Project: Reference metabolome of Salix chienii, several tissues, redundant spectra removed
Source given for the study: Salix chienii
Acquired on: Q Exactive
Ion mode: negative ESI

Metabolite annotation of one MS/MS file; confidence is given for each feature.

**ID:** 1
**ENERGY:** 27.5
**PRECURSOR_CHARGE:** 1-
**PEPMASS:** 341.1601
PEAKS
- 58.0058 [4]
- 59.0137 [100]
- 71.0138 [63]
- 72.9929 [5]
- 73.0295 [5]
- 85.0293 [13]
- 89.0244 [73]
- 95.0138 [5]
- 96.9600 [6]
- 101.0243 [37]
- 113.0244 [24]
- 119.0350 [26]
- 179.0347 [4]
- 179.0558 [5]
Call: Ion C17H25O7-, likely [M-H]- of C17H26O7; structure open. Estimated probability 0.97.
Assigned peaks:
59.0137 C2H3O2-
71.0138 C3H3O2-
72.9929 C2HO3-
73.0295 C3H5O2-
85.0293 C4H5O2-
89.0244 C3H5O3-
95.0138 C5H3O2-
101.0243 C4H5O3-
113.0244 C5H5O3-
119.0350 C4H7O4-
179.0347 C9H7O4-
179.0558 C6H11O6-

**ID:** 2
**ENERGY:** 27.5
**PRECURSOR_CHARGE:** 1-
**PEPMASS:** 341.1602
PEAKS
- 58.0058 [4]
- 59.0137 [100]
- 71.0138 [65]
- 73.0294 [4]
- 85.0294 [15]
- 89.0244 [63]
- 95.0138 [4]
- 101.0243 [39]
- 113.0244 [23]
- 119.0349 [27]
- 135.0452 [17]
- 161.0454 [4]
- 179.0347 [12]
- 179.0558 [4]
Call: Ion C17H25O7-, likely [M-H]- of C17H26O7; structure open. Estimated probability 0.97.
Assigned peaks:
59.0137 C2H3O2-
71.0138 C3H3O2-
73.0294 C3H5O2-
85.0294 C4H5O2-
89.0244 C3H5O3-
101.0243 C4H5O3-
113.0244 C5H5O3-
119.0349 C4H7O4-
135.0452 C8H7O2-
179.0347 C9H7O4-
179.0558 C6H11O6-

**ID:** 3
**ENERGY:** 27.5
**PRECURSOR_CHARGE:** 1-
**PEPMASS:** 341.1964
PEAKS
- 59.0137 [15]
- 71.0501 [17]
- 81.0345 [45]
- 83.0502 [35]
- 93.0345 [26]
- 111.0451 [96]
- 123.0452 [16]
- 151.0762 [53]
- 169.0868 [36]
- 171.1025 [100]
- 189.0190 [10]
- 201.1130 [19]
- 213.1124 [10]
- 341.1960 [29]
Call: Ion formula C18H29O6-; adduct and structure open. Estimated probability 1.00.
Assigned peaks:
59.0137 C2H3O2-
71.0501 C4H7O-
81.0345 C5H5O-
83.0502 C5H7O-
93.0345 C6H5O-
111.0451 C6H7O2-
123.0452 C7H7O2-
151.0762 C9H11O2-
169.0868 C9H13O3-
171.1025 C9H15O3-
201.1130 C10H17O4-
341.1960 C18H29O6- precursor

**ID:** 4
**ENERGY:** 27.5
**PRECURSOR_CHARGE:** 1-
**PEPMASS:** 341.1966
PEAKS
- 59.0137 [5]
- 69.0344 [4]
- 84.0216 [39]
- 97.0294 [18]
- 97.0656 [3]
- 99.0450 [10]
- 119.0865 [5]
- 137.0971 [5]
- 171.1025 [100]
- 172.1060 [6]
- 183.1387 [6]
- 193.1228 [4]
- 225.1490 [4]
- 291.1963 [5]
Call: Ion C18H29O6-, likely [M-H]- of C18H30O6; structure open. Estimated probability 0.96.
Assigned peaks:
59.0137 C2H3O2-
97.0294 C5H5O2-
99.0450 C5H7O2-
119.0865 C9H11-
137.0971 C9H13O-
171.1025 C9H15O3-
183.1387 C11H19O2-

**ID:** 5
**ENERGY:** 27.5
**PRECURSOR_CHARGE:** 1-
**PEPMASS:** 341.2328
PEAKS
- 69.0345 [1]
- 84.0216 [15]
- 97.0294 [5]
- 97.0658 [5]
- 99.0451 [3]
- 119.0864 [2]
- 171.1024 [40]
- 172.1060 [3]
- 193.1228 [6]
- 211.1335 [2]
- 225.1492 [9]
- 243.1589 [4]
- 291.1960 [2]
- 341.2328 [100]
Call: Ion C19H33O5-, likely [M-H]- of C19H34O5; structure open. Class: Fatty Acyls. Estimated probability 0.98.
Assigned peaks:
97.0294 C5H5O2-
97.0658 C6H9O-
99.0451 C5H7O2-
119.0864 C9H11-
171.1024 C9H15O3-
193.1228 C12H17O2-
211.1335 C12H19O3-
225.1492 C13H21O3-
291.1960 C18H27O3-
341.2328 C19H33O5- precursor

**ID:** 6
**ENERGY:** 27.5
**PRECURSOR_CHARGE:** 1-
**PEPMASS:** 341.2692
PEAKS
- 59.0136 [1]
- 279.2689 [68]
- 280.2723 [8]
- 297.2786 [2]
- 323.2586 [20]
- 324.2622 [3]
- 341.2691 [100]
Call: Ion C20H37O4-, likely [M-H]- of C20H38O4; structure open. Class: Fatty Acyls. Estimated probability 0.99.
Chance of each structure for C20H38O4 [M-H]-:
Eicosanedioic acid, O=C(O)CCCCCCCCCCCCCCCCCCC(=O)O: 29%
2,6,10,14-tetramethylhexadecanedioic acid, CC(CCCC(C)CCCC(C)C(=O)O)CCCC(C)CC(=O)O: 8%
none of these: 63%
Assigned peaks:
279.2689 C19H35O-
323.2586 C20H35O3-
341.2691 C20H37O4- precursor

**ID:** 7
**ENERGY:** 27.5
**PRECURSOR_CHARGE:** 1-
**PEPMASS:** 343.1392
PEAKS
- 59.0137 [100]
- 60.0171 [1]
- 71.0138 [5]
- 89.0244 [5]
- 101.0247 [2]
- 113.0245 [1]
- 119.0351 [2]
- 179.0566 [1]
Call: Ion C16H23O8-, likely [M-H]- of C16H24O8; structure open. Estimated probability 0.91.
Assigned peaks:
59.0137 C2H3O2-
71.0138 C3H3O2-
89.0244 C3H5O3-

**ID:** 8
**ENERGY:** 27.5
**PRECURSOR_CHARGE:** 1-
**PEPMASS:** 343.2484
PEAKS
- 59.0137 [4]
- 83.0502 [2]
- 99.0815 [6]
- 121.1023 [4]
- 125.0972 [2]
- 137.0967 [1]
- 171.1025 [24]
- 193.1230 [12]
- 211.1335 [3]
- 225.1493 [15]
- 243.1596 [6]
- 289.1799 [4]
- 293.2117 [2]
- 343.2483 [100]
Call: Ion formula C19H35O5-; adduct and structure open. Class: Fatty Acyls. Estimated probability 1.00.
Assigned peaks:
59.0137 C2H3O2-
83.0502 C5H7O-
99.0815 C6H11O-
121.1023 C9H13-
125.0972 C8H13O-
137.0967 C9H13O-
171.1025 C9H15O3-
211.1335 C12H19O3-
225.1493 C13H21O3-
243.1596 C13H23O4-
293.2117 C18H29O3-
343.2483 C19H35O5- precursor

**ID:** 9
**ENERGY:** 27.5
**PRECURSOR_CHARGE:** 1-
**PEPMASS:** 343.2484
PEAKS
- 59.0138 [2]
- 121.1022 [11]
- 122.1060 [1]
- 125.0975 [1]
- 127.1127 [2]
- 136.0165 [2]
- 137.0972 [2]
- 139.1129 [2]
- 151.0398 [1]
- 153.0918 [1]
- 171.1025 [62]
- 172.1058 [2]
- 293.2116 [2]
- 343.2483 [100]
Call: Ion formula C19H35O5-; adduct and structure open. Class: Fatty Acyls. Estimated probability 1.00.
Assigned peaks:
121.1022 C9H13-
171.1025 C9H15O3-
343.2483 C19H35O5- precursor

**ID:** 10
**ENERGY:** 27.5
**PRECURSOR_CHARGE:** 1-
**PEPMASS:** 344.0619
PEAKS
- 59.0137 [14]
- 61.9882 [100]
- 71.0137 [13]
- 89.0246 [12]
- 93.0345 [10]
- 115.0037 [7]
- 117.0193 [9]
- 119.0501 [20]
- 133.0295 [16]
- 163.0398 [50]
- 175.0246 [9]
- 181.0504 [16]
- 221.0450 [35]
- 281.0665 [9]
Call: Level 4: C13H14NO10-.
Assigned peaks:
59.0137 C2H3O2-
71.0137 C3H3O2-
89.0246 C3H5O3-
93.0345 C6H5O-
115.0037 C4H3O4-
117.0193 C4H5O4-
119.0501 C8H7O-
133.0295 C8H5O2-
163.0398 C9H7O3-
175.0246 C6H7O6-
181.0504 C9H9O4-
221.0450 C11H9O5-

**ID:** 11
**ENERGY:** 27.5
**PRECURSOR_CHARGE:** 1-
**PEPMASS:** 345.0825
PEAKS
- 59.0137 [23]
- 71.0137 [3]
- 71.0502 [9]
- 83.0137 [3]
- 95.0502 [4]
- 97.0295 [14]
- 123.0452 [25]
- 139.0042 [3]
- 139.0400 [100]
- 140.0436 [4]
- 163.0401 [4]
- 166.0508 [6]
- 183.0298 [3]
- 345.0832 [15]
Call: Ion C14H17O10-, likely [M-H]- of C14H18O10; structure open. Class: Organooxygen compounds. Estimated probability 0.97.
Assigned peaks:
59.0137 C2H3O2-
71.0502 C4H7O-
97.0295 C5H5O2-
123.0452 C7H7O2-
139.0400 C7H7O3-
345.0832 C14H17O10- precursor

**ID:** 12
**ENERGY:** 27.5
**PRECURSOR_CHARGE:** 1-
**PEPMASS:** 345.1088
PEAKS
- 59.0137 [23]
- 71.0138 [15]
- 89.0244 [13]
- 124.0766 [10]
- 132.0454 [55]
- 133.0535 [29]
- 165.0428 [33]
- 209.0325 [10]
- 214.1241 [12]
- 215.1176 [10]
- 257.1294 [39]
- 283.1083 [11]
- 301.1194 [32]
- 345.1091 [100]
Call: Ion C17H17N2O6-, likely [M-H]- of C17H18N2O6; structure open. Estimated probability 0.97.
Assigned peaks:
59.0137 C2H3O2-
71.0138 C3H3O2-
89.0244 C3H5O3-
124.0766 C7H10NO-
132.0454 C8H6NO-
133.0535 C8H7NO-•
165.0428 C8H7NO3-•
209.0325 C9H7NO5-•
214.1241 C14H16NO-
257.1294 C15H17N2O2-
283.1083 C16H15N2O3-
301.1194 C16H17N2O4-
345.1091 C17H17N2O6- precursor
